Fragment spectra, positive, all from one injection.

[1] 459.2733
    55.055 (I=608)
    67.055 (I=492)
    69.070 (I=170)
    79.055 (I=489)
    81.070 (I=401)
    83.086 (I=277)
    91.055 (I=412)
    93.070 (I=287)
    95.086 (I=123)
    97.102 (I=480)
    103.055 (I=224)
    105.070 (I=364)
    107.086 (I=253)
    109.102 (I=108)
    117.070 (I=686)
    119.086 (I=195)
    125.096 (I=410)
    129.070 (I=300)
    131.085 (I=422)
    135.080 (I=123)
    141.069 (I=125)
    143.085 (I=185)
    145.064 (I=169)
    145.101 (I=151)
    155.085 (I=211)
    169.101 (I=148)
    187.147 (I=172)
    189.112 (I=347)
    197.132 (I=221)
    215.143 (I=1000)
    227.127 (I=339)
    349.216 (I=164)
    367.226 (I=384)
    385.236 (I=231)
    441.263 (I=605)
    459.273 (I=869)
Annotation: The ion is C27H39O6+. Energy setting: 27.5.
Peak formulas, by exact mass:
- 55.055 = C4H7+
- 67.055 = C5H7+
- 69.070 = C5H9+
- 79.055 = C6H7+
- 81.070 = C6H9+
- 83.086 = C6H11+
- 91.055 = C7H7+
- 93.070 = C7H9+
- 95.086 = C7H11+
- 97.102 = C7H13+
- 103.055 = C8H7+
- 105.070 = C8H9+
- 107.086 = C8H11+
- 109.102 = C8H13+
- 117.070 = C9H9+
- 119.086 = C9H11+
- 125.096 = C8H13O+
- 129.070 = C10H9+
- 131.085 = C10H11+
- 135.080 = C9H11O+
- 141.069 = C11H9+
- 143.085 = C11H11+
- 145.064 = C10H9O+
- 145.101 = C11H13+
- 155.085 = C12H11+
- 169.101 = C13H13+
- 189.112 = C9H17O4+
- 197.132 = C15H17+
- 215.143 = C15H19O+
- 349.216 = C24H29O2+
- 367.226 = C24H31O3+ (loss of C3H8O3)
- 385.236 = C24H33O4+ (loss of C3H6O2)
- 441.263 = C27H37O5+ (loss of H2O)
- 459.273 = C27H39O6+ precursor

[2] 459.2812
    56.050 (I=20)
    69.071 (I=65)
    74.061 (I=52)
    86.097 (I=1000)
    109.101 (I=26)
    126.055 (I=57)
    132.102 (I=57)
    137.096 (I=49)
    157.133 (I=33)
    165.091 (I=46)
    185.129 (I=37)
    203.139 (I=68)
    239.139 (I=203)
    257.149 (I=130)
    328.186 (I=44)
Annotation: C21H39N4O7+; most likely C21H38N4O7 as [M+H]+. No structure assigned. Class: Carboxylic acids and derivatives. Energy setting: 27.5.
Peak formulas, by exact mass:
- 69.071 = C5H9+
- 74.061 = C3H8NO+
- 86.097 = C5H12N+
- 126.055 = C6H8NO2+
- 132.102 = C6H14NO2+
- 137.096 = C9H13O+
- 165.091 = C10H13O2+
- 203.139 = C9H19N2O3+
- 239.139 = C12H19N2O3+
- 257.149 = C12H21N2O4+
- 328.186 = C15H26N3O5+

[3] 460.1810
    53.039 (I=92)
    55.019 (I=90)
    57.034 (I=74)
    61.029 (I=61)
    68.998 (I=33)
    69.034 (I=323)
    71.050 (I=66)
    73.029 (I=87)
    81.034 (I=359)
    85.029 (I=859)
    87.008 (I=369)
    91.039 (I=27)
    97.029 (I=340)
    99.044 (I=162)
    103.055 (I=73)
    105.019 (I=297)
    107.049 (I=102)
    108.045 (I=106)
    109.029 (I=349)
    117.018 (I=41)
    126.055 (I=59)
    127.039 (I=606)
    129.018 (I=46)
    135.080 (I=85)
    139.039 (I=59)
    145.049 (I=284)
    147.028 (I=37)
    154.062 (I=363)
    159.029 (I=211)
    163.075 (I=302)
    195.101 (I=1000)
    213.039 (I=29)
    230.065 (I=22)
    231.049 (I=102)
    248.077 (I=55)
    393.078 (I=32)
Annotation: C20H30NO11+; most likely C20H26O11 as [M+NH4]+. No structure assigned. Energy setting: 27.5.
Possible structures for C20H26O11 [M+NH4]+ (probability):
- C=CCc1cc(OC)c(OC2OC(COC(=O)CC(=O)O)C(O)C(O)C2O)c(OC)c1 (in silico), p=0.11
- not listed, p=0.89
Peak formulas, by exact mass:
- 53.039 = C4H5+
- 55.019 = C3H3O+
- 57.034 = C3H5O+
- 61.029 = C2H5O2+
- 69.034 = C4H5O+
- 71.050 = C4H7O+
- 73.029 = C3H5O2+
- 81.034 = C5H5O+
- 85.029 = C4H5O2+
- 87.008 = C3H3O3+
- 97.029 = C5H5O2+
- 99.044 = C5H7O2+
- 103.055 = C8H7+
- 105.019 = C3H5O4+
- 107.049 = C7H7O+
- 109.029 = C6H5O2+
- 117.018 = C4H5O4+
- 127.039 = C6H7O3+
- 129.018 = C5H5O4+
- 135.080 = C9H11O+
- 139.039 = C7H7O3+
- 145.049 = C6H9O4+
- 154.062 = C8H10O3+•
- 159.029 = C6H7O5+
- 163.075 = C10H11O2+
- 195.101 = C11H15O3+
- 248.077 = C9H14NO7+

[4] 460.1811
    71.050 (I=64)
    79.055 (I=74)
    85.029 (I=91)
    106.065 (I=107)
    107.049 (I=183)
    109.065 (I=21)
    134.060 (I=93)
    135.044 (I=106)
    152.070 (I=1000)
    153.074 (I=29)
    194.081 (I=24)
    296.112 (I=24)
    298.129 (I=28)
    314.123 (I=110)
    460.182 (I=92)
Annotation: The ion is C20H30NO11+. Energy setting: 27.5.
Peak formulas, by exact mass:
- 71.050 = C4H7O+
- 79.055 = C6H7+
- 85.029 = C4H5O2+
- 106.065 = C7H8N+
- 107.049 = C7H7O+
- 134.060 = C8H8NO+
- 135.044 = C8H7O2+
- 152.070 = C8H10NO2+
- 314.123 = C14H20NO7+
- 460.182 = C20H30NO11+ precursor

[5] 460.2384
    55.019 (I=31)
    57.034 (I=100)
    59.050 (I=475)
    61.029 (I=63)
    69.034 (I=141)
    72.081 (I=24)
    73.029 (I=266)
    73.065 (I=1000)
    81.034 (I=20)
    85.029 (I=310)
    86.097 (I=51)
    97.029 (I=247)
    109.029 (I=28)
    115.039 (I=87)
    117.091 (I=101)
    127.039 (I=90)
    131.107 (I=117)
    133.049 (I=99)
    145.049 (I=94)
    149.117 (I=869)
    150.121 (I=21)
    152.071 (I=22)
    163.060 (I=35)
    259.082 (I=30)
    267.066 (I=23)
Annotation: C18H38NO12+; most likely C18H34O12 as [M+NH4]+. No structure assigned. Energy setting: 27.5.
Peak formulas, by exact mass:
- 57.034 = C3H5O+
- 59.050 = C3H7O+
- 61.029 = C2H5O2+
- 69.034 = C4H5O+
- 73.029 = C3H5O2+
- 73.065 = C4H9O+
- 85.029 = C4H5O2+
- 97.029 = C5H5O2+
- 115.039 = C5H7O3+
- 117.091 = C6H13O2+
- 127.039 = C6H7O3+
- 131.107 = C7H15O2+
- 133.049 = C5H9O4+
- 145.049 = C6H9O4+
- 149.117 = C7H17O3+

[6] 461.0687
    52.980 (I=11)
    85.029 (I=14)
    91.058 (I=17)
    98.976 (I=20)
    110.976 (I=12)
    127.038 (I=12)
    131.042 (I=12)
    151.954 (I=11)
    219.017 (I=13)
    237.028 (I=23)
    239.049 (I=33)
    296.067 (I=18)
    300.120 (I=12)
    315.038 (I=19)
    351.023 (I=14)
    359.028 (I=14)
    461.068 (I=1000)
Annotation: No confident match or formula. Energy setting: 27.5.

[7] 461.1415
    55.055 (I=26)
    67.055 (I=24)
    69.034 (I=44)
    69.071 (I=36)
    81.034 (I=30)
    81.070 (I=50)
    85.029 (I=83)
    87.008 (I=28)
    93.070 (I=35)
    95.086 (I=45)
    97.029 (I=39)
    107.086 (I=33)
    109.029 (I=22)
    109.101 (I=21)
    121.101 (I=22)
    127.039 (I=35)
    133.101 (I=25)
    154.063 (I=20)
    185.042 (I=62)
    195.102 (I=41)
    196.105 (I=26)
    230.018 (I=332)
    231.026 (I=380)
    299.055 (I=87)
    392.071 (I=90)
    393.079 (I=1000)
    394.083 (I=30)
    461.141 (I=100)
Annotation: C21H26NaO10+; most likely C21H26O10 as [M+Na]+. No structure assigned. Energy setting: 27.5.
Peak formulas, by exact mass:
- 69.034 = C4H5O+
- 81.070 = C6H9+
- 85.029 = C4H5O2+
- 95.086 = C7H11+
- 185.042 = C6H10NaO5+
- 195.102 = C11H15O3+
- 230.018 = C10H7NaO5+•
- 231.026 = C10H8NaO5+
- 393.079 = C16H18NaO10+ (loss of C5H8)
- 461.141 = C21H26NaO10+ precursor

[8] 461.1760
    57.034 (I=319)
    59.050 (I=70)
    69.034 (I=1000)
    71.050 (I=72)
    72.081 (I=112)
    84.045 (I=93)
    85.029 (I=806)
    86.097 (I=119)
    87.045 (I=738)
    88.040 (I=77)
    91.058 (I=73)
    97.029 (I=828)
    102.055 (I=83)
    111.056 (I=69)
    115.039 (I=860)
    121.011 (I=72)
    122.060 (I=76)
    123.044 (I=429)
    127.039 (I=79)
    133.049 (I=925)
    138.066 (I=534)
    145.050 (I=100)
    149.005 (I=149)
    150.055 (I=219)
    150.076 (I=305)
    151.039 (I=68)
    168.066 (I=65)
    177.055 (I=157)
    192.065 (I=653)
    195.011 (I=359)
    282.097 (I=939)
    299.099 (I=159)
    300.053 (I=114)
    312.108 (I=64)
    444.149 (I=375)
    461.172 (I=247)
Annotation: C19H29N2O11+; most likely C19H25NO11 as [M+NH4]+. No structure assigned. Energy setting: 27.5.
Peak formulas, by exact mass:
- 57.034 = C3H5O+
- 59.050 = C3H7O+
- 69.034 = C4H5O+
- 71.050 = C4H7O+
- 72.081 = C4H10N+
- 84.045 = C4H6NO+
- 85.029 = C4H5O2+
- 86.097 = C5H12N+
- 87.045 = C4H7O2+
- 88.040 = C3H6NO2+
- 97.029 = C5H5O2+
- 102.055 = C4H8NO2+
- 111.056 = C5H7N2O+
- 115.039 = C5H7O3+
- 122.060 = C7H8NO+
- 123.044 = C7H7O2+
- 127.039 = C6H7O3+
- 133.049 = C5H9O4+
- 145.050 = C6H9O4+
- 150.055 = C8H8NO2+
- 150.076 = C5H12NO4+
- 151.039 = C8H7O3+
- 168.066 = C8H10NO3+
- 177.055 = C10H9O3+
- 192.065 = C10H10NO3+
- 282.097 = C13H16NO6+
- 299.099 = C13H17NO7+•
- 312.108 = C14H18NO7+
- 444.149 = C19H26NO11+ (loss of NH3)
- 461.172 = C19H29N2O11+ precursor

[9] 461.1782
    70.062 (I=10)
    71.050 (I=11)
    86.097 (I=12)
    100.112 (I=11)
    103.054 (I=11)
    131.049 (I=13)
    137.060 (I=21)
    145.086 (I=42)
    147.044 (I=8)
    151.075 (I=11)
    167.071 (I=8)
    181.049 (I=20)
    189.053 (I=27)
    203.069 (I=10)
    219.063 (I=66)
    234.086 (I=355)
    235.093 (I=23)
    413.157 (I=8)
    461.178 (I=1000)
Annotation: C22H30NaO9+; most likely C22H30O9 as [M+Na]+. No structure assigned. Energy setting: 27.5.
Possible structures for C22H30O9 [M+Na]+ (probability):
- COc1cc(C(O)C(CO)Oc2c(OC)cc(CCCO)cc2OC)cc(OC)c1O, p=0.51
- not listed, p=0.49
Peak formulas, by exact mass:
- 137.060 = C8H9O2+
- 145.086 = C7H13O3+
- 181.049 = C9H9O4+
- 189.053 = C9H10NaO3+
- 219.063 = C10H12NaO4+
- 234.086 = C11H15NaO4+•
- 461.178 = C22H30NaO9+ precursor

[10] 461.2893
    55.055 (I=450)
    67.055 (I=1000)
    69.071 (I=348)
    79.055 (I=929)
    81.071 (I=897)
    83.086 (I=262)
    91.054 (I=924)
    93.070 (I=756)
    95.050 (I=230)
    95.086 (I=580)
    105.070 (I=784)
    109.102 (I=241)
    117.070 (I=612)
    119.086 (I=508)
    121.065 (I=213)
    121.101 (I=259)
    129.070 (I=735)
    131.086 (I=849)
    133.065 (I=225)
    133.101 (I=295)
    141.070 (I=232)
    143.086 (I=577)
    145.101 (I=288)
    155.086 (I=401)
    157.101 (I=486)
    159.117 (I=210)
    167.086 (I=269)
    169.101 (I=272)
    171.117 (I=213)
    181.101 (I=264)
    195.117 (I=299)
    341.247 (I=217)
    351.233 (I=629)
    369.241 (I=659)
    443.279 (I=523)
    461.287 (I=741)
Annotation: Unknown. Energy setting: 27.5.

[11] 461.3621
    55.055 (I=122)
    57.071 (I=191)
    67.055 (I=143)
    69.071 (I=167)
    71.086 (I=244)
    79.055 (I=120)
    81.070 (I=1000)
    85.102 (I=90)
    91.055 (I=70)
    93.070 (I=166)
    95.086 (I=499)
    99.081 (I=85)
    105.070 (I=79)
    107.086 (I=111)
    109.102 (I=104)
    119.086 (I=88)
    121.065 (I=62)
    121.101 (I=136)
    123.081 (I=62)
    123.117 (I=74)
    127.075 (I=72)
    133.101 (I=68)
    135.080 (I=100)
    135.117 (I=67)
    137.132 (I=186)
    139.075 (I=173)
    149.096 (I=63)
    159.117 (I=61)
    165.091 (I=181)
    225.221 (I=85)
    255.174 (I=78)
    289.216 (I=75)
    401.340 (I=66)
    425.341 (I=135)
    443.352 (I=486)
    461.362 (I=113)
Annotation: The ion is C29H49O4+. Energy setting: 27.5.
Peak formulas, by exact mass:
- 55.055 = C4H7+
- 57.071 = C4H9+
- 67.055 = C5H7+
- 69.071 = C5H9+
- 71.086 = C5H11+
- 79.055 = C6H7+
- 81.070 = C6H9+
- 85.102 = C6H13+
- 91.055 = C7H7+
- 93.070 = C7H9+
- 95.086 = C7H11+
- 99.081 = C6H11O+
- 105.070 = C8H9+
- 107.086 = C8H11+
- 109.102 = C8H13+
- 119.086 = C9H11+
- 121.065 = C8H9O+
- 121.101 = C9H13+
- 123.081 = C8H11O+
- 123.117 = C9H15+
- 127.075 = C7H11O2+
- 133.101 = C10H13+
- 135.080 = C9H11O+
- 135.117 = C10H15+
- 137.132 = C10H17+
- 139.075 = C8H11O2+
- 149.096 = C10H13O+
- 159.117 = C12H15+
- 165.091 = C10H13O2+
- 225.221 = C15H29O+
- 289.216 = C19H29O2+
- 401.340 = C27H45O2+ (loss of C2H4O2)
- 425.341 = C29H45O2+ (loss of 2 H2O)
- 443.352 = C29H47O3+ (loss of H2O)
- 461.362 = C29H49O4+ precursor

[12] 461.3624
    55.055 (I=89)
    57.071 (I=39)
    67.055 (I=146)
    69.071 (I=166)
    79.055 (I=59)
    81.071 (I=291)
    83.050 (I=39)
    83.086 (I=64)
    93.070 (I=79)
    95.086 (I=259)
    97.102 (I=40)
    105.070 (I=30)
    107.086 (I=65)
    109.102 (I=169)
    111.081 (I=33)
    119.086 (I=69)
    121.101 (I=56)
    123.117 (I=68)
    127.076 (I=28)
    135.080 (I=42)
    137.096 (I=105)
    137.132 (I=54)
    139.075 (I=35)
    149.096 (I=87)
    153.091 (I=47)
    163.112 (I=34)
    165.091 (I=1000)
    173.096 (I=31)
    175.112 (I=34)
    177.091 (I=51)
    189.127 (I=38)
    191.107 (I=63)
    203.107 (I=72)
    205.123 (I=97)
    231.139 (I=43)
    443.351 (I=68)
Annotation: The ion is C29H49O4+. Class: Prenol lipids. Energy setting: 27.5.
Peak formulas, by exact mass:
- 55.055 = C4H7+
- 67.055 = C5H7+
- 69.071 = C5H9+
- 79.055 = C6H7+
- 81.071 = C6H9+
- 83.086 = C6H11+
- 93.070 = C7H9+
- 95.086 = C7H11+
- 97.102 = C7H13+
- 107.086 = C8H11+
- 109.102 = C8H13+
- 119.086 = C9H11+
- 121.101 = C9H13+
- 123.117 = C9H15+
- 135.080 = C9H11O+
- 137.096 = C9H13O+
- 137.132 = C10H17+
- 149.096 = C10H13O+
- 153.091 = C9H13O2+
- 165.091 = C10H13O2+
- 177.091 = C11H13O2+
- 191.107 = C12H15O2+
- 203.107 = C13H15O2+
- 205.123 = C13H17O2+
- 231.139 = C15H19O2+
- 443.351 = C29H47O3+ (loss of H2O)

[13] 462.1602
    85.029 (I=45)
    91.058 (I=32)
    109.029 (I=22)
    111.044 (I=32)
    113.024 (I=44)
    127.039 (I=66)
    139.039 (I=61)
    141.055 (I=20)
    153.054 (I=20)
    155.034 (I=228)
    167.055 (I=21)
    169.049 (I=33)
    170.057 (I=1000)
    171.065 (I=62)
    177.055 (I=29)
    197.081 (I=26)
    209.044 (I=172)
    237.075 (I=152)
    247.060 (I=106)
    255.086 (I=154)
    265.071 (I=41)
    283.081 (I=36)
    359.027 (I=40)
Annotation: Ion formula probably C19H28NO12+. Energy setting: 27.5.
Peak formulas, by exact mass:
- 85.029 = C4H5O2+
- 113.024 = C5H5O3+
- 127.039 = C6H7O3+
- 139.039 = C7H7O3+
- 155.034 = C7H7O4+
- 170.057 = C8H10O4+•
- 171.065 = C8H11O4+
- 209.044 = C10H9O5+
- 237.075 = C12H13O5+
- 247.060 = C13H11O5+
- 255.086 = C12H15O6+
- 265.071 = C13H13O6+

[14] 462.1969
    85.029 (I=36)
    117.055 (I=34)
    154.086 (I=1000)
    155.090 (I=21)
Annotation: The ion is C20H32NO11+. Energy setting: 27.5.
Peak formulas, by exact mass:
- 154.086 = C8H12NO2+

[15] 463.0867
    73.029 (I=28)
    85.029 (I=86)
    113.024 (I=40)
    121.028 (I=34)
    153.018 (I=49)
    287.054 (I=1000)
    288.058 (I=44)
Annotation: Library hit: Kaempferol 3-glucuronide; C21H18O12; [M+H]+; O=C(O)C1OC(Oc2c(-c3ccc(O)cc3)oc3cc(O)cc(O)c3c2=O)C(O)C(O)C1O. Stereochemistry is not determined. Compound class: Flavonoids. Energy setting: 27.5.
Peak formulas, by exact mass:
- 73.029 = C3H5O2+
- 85.029 = C4H5O2+
- 113.024 = C5H5O3+
- 121.028 = C7H5O2+
- 153.018 = C7H5O4+
- 287.054 = C15H11O6+

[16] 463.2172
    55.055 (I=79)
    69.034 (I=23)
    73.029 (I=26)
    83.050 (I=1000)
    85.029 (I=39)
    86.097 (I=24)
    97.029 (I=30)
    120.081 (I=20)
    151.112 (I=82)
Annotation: The ion is C21H35O11+. Energy setting: 27.5.
Peak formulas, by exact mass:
- 55.055 = C4H7+
- 83.050 = C5H7O+
- 151.112 = C10H15O+

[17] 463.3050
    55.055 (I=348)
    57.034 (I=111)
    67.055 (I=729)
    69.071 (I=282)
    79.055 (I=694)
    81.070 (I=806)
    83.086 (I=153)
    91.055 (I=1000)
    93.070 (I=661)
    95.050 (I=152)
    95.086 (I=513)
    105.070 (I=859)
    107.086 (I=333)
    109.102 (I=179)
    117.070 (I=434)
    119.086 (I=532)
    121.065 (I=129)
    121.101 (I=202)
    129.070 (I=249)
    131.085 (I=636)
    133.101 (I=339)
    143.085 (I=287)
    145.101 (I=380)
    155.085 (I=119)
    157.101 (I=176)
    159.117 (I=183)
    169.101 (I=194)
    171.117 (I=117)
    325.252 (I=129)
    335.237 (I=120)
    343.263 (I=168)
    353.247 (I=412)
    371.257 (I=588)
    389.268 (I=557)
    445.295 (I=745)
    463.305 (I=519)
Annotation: The ion is C27H43O6+. Energy setting: 27.5.
Peak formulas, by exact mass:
- 55.055 = C4H7+
- 57.034 = C3H5O+
- 67.055 = C5H7+
- 69.071 = C5H9+
- 79.055 = C6H7+
- 81.070 = C6H9+
- 83.086 = C6H11+
- 91.055 = C7H7+
- 93.070 = C7H9+
- 95.050 = C6H7O+
- 95.086 = C7H11+
- 105.070 = C8H9+
- 107.086 = C8H11+
- 109.102 = C8H13+
- 117.070 = C9H9+
- 119.086 = C9H11+
- 121.065 = C8H9O+
- 121.101 = C9H13+
- 129.070 = C10H9+
- 131.085 = C10H11+
- 133.101 = C10H13+
- 143.085 = C11H11+
- 145.101 = C11H13+
- 155.085 = C12H11+
- 157.101 = C12H13+
- 159.117 = C12H15+
- 169.101 = C13H13+
- 171.117 = C13H15+
- 325.252 = C23H33O+
- 335.237 = C24H31O+
- 343.263 = C23H35O2+
- 353.247 = C24H33O2+
- 371.257 = C24H35O3+ (loss of C3H8O3)
- 389.268 = C24H37O4+ (loss of C3H6O2)
- 445.295 = C27H41O5+ (loss of H2O)
- 463.305 = C27H43O6+ precursor

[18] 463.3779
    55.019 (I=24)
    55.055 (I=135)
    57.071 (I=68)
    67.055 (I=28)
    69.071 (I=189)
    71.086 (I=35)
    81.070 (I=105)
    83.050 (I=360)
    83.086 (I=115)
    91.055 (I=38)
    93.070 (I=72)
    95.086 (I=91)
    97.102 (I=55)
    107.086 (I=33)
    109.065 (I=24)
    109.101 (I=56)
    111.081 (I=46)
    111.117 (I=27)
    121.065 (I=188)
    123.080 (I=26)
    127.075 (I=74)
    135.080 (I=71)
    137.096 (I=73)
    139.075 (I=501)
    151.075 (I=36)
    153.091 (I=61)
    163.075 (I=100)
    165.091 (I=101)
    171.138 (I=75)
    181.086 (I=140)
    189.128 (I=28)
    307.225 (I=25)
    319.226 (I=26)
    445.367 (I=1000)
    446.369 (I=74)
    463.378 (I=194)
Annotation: C29H51O4+; most likely C29H50O4 as [M+H]+. No structure assigned. Energy setting: 27.5.
Possible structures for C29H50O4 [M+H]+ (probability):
- Alpha-Tocospiro A, CC(=O)C1(O)C(C)=C(C)C(=O)C12CCC(C)(CCCC(C)CCCC(C)CCCC(C)C)O2, p=0.08
- CC1=C(C)C(=O)C(CCC(C)(O)CCCC(C)CCCC(C)CCCC(C)CO)=C(C)C1=O, p=0.06
- not listed, p=0.86
Peak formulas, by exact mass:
- 55.055 = C4H7+
- 57.071 = C4H9+
- 69.071 = C5H9+
- 81.070 = C6H9+
- 83.050 = C5H7O+
- 83.086 = C6H11+
- 93.070 = C7H9+
- 95.086 = C7H11+
- 97.102 = C7H13+
- 109.101 = C8H13+
- 111.081 = C7H11O+
- 121.065 = C8H9O+
- 127.075 = C7H11O2+
- 135.080 = C9H11O+
- 137.096 = C9H13O+
- 139.075 = C8H11O2+
- 153.091 = C9H13O2+
- 163.075 = C10H11O2+
- 165.091 = C10H13O2+
- 171.138 = C10H19O2+
- 181.086 = C10H13O3+
- 445.367 = C29H49O3+ (loss of H2O)
- 463.378 = C29H51O4+ precursor

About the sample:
Organism listed for the study: Clematis chinensis
Mass spectrometer: Q Exactive
Data set: Reference metabolome of Clematis chinensis, several tissues, redundant spectra removed
